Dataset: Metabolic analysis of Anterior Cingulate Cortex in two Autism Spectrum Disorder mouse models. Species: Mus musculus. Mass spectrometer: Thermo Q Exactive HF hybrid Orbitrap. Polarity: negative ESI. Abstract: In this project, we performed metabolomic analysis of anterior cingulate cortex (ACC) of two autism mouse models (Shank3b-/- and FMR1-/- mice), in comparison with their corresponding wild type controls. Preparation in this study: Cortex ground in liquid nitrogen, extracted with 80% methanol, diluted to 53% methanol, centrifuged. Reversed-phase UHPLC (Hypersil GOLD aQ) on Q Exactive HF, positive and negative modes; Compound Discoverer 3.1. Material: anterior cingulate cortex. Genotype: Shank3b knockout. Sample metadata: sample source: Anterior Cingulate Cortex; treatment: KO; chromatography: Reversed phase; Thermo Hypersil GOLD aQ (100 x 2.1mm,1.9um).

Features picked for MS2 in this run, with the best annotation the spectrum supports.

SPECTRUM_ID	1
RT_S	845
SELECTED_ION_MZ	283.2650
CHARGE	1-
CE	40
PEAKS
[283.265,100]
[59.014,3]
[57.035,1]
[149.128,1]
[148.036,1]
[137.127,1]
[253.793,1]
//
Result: Peaks explained: 59.014 C2H3O2-, 57.035 C3H5O-. The ion is C18H35O2-. May be an in-source fragment.

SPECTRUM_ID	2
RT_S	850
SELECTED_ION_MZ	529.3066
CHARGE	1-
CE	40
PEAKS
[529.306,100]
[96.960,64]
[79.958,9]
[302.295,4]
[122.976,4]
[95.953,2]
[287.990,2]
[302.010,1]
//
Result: Main product ions: 122.976 C2H3O4S-, 96.960 HO4S-. Likely formula C24H50O10S ([M-H]-, ion C24H49O10S-).
Ranked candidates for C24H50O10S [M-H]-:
CCCCCCCCCCCCOCCOCCOCCOCCOCCOCCOS(=O)(=O)O, p=0.48
something else, p=0.52

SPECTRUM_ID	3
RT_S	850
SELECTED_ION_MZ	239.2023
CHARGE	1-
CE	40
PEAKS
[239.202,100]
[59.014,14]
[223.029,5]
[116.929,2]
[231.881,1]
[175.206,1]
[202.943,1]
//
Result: The ion is C15H27O2-.

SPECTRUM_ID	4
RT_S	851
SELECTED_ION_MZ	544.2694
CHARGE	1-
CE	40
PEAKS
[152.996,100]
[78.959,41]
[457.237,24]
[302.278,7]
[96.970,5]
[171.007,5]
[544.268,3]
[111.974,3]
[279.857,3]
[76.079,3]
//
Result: The ion is C26H43NO9P-. Class: Glycerophospholipids.

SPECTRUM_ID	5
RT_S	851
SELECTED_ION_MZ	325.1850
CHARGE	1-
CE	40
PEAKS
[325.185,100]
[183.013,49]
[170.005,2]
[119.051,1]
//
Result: Likely formula C18H30O3S ([M-H]-, ion C18H29O3S-).
Ranked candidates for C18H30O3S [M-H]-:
4-dodecan-6-ylbenzenesulfonic acid, CCCCCCC(CCCCC)c1ccc(S(=O)(=O)O)cc1, p=0.24
4-dodecan-3-ylbenzenesulfonic acid, CCCCCCCCCC(CC)c1ccc(S(=O)(=O)O)cc1, p=0.13
4-dodecan-5-ylbenzenesulfonic acid, CCCCCCCC(CCCC)c1ccc(S(=O)(=O)O)cc1, p=0.11
Dodecylbenzenesulfonic acid, CCCCCCCCCCCCc1ccc(S(=O)(=O)O)cc1, p=0.05
4-dodecan-4-ylbenzenesulfonic acid, CCCCCCCCC(CCC)c1ccc(S(=O)(=O)O)cc1, p=0.04
something else, p=0.43

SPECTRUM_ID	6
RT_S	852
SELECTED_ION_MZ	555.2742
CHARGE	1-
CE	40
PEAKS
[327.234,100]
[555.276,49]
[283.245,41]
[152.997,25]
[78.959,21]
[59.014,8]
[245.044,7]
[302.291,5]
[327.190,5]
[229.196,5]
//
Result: Fragments: 327.234 C22H31O2-, 283.245 C21H31-, 152.997 C3H6O5P-, 78.959 O3P-. Lipid: LPG 22:6 (C28H45O9P, [M-H]-).

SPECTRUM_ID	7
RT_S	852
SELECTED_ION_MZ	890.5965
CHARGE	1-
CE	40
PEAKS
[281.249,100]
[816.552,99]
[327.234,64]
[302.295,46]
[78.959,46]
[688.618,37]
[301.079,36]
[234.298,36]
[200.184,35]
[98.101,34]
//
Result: Main product ions: 327.234 C22H31O2-, 281.249 C18H33O2-. Fragments are those of a phosphatidylcholine. Mass fits PC 18:1_22:6, C48H82NO8P, as [M+CH3COO]-. Chain lengths come from the fragments; sn-positions and double-bond positions are open.

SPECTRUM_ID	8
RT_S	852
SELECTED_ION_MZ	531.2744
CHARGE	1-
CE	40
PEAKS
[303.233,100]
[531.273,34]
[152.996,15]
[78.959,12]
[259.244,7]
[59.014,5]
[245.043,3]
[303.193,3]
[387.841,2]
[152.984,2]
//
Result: Peaks explained: 303.233 C20H31O2-, 259.244 C19H31-, 152.996 C3H6O5P-, 78.959 O3P-. Fragments are those of a lysophosphatidylglycerol. Mass fits LPG 20:4, C26H45O9P, as [M-H]-.

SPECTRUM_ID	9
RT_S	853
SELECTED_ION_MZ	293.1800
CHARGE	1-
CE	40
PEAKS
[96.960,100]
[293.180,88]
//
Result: Likely formula C14H30O4S ([M-H]-, ion C14H29O4S-). Class: Organic sulfuric acids and derivatives.
Ranked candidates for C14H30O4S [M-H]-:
Myristyl sulfate, CCCCCCCCCCCCCCOS(=O)(=O)O, p=0.30
sodium-tetradecyl-sulfate, CCCCC(CC)CCC(CC(C)C)OS(=O)(=O)O, p=0.14
something else, p=0.56

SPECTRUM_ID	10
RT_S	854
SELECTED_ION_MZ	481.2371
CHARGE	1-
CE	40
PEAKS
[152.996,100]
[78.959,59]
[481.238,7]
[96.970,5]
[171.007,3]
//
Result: Main product ions: 152.996 C3H6O5P-, 96.970 H2O4P-, 78.959 O3P-. The ion is C25H38O7P-.

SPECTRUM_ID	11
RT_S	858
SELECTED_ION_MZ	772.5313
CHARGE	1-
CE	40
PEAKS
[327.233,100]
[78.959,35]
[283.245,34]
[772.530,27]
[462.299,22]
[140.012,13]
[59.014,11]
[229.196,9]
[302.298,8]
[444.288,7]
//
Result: Assigned ions: 327.233 C22H31O2-, 283.245 C21H31-, 78.959 O3P-. Likely formula C45H76NO7P ([M-H]-, ion C45H75NO7P-). Class: Glycerophospholipids.

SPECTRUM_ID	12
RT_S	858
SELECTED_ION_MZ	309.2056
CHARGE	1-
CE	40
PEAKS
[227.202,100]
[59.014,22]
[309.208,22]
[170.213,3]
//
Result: Likely formula C15H30O2 ([M-H+HCOONa]-, ion C16H30NaO4-). This ion alone may not settle the call.

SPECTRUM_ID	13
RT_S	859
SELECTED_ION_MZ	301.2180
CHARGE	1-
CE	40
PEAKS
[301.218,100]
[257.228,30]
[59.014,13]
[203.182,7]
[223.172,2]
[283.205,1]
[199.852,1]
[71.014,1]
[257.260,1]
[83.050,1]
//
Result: Fragments: 257.228 C19H29-, 223.172 C14H23O2-, 203.182 C15H23-, 59.014 C2H3O2-. Lipid FA 20:5 (C20H30O2, [M-H]-); chains and positions are not fixed.

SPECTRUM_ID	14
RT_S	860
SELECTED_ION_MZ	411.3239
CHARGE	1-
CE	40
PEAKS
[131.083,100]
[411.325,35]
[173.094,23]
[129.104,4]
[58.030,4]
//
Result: Peaks explained: 173.094 C7H13N2O3-, 131.083 C5H11N2O2-, 129.104 C6H13N2O-. Likely formula C23H44N2O4 ([M-H]-, ion C23H43N2O4-). Class: Carboxylic acids and derivatives.

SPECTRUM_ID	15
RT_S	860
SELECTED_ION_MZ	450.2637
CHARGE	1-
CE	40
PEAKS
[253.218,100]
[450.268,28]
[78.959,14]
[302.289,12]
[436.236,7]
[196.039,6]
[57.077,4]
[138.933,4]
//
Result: Main product ions: 253.218 C16H29O2-, 78.959 O3P-. Fragments are those of a lysophosphatidylethanolamine. Mass fits LPE 16:1, C21H42NO7P, as [M-H]-.

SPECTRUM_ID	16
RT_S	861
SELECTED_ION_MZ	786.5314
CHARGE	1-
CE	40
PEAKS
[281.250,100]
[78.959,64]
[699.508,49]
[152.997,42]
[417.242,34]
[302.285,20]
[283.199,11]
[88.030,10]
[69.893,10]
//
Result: Fragment formulas: 281.250 C18H33O2-, 78.959 O3P-. Likely formula C42H78NO10P ([M-H]-, ion C42H77NO10P-). Class: Glycerophospholipids.

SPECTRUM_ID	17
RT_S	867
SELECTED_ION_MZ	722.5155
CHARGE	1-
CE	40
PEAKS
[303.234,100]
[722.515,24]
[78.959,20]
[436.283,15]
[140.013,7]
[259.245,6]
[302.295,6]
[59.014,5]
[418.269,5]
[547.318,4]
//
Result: Fragments: 303.234 C20H31O2-, 140.013 C2H7NO4P-, 78.959 O3P-. Likely formula C41H74NO7P ([M-H]-, ion C41H73NO7P-).

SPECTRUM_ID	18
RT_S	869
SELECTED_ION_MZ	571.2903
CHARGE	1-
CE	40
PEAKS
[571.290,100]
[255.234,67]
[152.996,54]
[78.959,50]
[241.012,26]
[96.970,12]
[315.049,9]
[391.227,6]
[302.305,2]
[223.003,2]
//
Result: Fragments: 315.049 C9H16O10P-, 255.234 C16H31O2-, 241.012 C6H10O8P-, 152.996 C3H6O5P-, 96.970 H2O4P-, 78.959 O3P-. Level 3: LPI 16:0 | C25H49O12P | [M-H]-. Branching and the place of the chain on the backbone are not determined.

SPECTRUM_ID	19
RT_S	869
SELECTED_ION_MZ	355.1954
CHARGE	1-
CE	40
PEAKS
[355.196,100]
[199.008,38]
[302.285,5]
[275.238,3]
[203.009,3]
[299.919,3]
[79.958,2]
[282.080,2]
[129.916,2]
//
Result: Fragments: 275.238 C19H31O-, 199.008 C8H7O4S-. Likely formula C19H32O4S ([M-H]-, ion C19H31O4S-).

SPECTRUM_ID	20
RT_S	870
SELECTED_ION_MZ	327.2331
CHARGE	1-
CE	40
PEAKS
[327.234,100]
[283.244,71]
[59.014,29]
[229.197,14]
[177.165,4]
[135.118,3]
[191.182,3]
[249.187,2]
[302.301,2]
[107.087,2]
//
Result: Peaks explained: 283.244 C21H31-, 229.197 C17H25-, 177.165 C13H21-, 135.118 C10H15-, 59.014 C2H3O2-. The ion is C22H31O2-. Class: Fatty Acyls. May be an in-source fragment.

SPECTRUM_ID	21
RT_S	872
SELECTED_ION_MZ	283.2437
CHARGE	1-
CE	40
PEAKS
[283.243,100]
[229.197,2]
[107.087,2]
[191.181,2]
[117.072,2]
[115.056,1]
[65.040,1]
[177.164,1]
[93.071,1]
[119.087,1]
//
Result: Peaks explained: 229.197 C17H25-, 191.181 C14H23-, 117.072 C9H9-, 115.056 C9H7-, 107.087 C8H11-, 65.040 C5H5-. The ion is C21H31-. May be an in-source fragment.

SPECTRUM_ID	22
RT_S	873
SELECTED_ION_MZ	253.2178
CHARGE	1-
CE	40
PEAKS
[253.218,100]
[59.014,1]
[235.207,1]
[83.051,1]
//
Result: Fragments: 235.207 C16H27O-, 83.051 C5H7O-, 59.014 C2H3O2-. The ion is C16H29O2-. Class: Fatty Acyls. May be an in-source fragment.

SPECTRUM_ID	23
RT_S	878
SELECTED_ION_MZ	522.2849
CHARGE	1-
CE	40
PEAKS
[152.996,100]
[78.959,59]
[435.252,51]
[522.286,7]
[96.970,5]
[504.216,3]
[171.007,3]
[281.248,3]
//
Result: Marker ions: 152.996 glycerophosphate minus water, 78.959 metaphosphate. Lipid LPS 18:1 (C24H46NO9P, [M-H]-), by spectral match. Belongs to lysophosphatidylserine.

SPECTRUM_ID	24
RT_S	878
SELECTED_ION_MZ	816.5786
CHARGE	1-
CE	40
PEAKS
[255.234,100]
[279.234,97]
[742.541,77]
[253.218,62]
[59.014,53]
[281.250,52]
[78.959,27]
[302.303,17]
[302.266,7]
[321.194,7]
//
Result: Peaks explained: 279.234 C18H31O2-, 255.234 C16H31O2-. PC 34:2, C42H80NO8P, [M+CH3COO]-; phosphatidylcholine by its class-specific fragments. Only the total of carbons and double bonds is known.

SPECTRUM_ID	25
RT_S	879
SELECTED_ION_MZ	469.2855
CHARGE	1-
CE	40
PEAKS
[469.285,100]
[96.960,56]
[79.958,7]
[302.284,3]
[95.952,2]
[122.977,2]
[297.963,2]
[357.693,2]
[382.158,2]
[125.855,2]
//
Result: Likely formula C22H46O8S ([M-H]-, ion C22H45O8S-). Class: Organic sulfuric acids and derivatives.
Ranked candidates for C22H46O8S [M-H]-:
CCCCCCCCCCCCCCOCCOCCOCCOCCOS(=O)(=O)O, p=0.51
something else, p=0.49

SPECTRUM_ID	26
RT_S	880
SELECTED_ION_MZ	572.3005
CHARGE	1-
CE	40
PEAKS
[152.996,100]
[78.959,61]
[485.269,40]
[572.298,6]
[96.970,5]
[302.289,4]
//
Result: Main product ions: 485.269 C25H42O7P-, 152.996 C3H6O5P-, 96.970 H2O4P-, 78.959 O3P-. The ion is C28H47NO9P-. Class: Glycerophospholipids.

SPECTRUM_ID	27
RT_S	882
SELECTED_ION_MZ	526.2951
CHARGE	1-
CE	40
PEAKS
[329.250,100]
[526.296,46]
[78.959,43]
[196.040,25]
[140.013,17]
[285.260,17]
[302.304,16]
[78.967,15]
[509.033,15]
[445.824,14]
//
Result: Main product ions: 329.250 C22H33O2-, 78.959 O3P-. [M-H]- of LPE 22:5, C27H46NO7P (rule-based lipid annotation).

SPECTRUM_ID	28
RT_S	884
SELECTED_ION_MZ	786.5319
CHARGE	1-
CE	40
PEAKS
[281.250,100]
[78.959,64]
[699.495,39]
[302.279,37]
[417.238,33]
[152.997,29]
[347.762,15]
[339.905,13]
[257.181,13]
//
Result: Main product ions: 281.250 C18H33O2-, 152.997 C3H6O5P-, 78.959 O3P-. [M-H]- of PS 18:1_18:1, C42H78NO10P (rule-based lipid annotation). Chain lengths come from the fragments; sn-positions and double-bond positions are open.

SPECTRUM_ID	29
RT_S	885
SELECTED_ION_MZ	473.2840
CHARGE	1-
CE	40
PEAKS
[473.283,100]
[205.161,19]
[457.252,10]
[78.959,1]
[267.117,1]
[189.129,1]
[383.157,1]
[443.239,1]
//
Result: Fragments: 457.252 C27H38O4P-, 205.161 C14H21O-, 78.959 O3P-. Likely formula C28H43O4P ([M-H]-, ion C28H42O4P-).
Ranked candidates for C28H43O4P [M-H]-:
bis(2,4-ditert-butylphenyl) hydrogen phosphate, CC(C)(C)c1ccc(OP(=O)(O)Oc2ccc(C(C)(C)C)cc2C(C)(C)C)c(C(C)(C)C)c1, p=0.44
bis(3,5-ditert-butyl-4-hydroxyphenyl)phosphinic acid, CC(C)(C)c1cc(P(=O)(O)c2cc(C(C)(C)C)c(O)c(C(C)(C)C)c2)cc(C(C)(C)C)c1O, p=0.11
bis(3,5-ditert-butylphenyl) hydrogen phosphate, CC(C)(C)c1cc(OP(=O)(O)Oc2cc(C(C)(C)C)cc(C(C)(C)C)c2)cc(C(C)(C)C)c1, p=0.04
something else, p=0.41

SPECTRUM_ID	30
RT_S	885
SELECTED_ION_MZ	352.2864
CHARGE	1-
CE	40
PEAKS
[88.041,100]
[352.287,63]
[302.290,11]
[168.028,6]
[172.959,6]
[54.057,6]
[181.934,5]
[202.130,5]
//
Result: Likely formula C21H39NO3 ([M-H]-, ion C21H38NO3-).
